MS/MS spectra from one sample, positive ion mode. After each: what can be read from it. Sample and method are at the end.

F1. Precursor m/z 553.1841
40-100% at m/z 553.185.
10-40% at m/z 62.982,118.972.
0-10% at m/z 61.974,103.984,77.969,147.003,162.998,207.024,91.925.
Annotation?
Not annotated. RT = 343 s

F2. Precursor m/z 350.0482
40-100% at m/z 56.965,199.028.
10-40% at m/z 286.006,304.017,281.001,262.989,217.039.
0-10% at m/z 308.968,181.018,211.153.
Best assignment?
No annotation. RT = 341 s

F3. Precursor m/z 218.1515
40-100% at m/z 51.023 [C4H3+],95.049 [C6H7O+],218.152 [precursor],53.039 [C4H5+],50.016 [C4H2+•].
10-40% at m/z 96.053,52.027,56.965,144.000,141.001.
What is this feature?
Composition C12H21NNaO+; not identified further. Another ion of the same compound would help confirm this. RT = 342 s

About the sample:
Sample origin: Homo sapiens
MS platform: Q Exactive
Material: plasma
Clinical group: first episode psychosis
Study: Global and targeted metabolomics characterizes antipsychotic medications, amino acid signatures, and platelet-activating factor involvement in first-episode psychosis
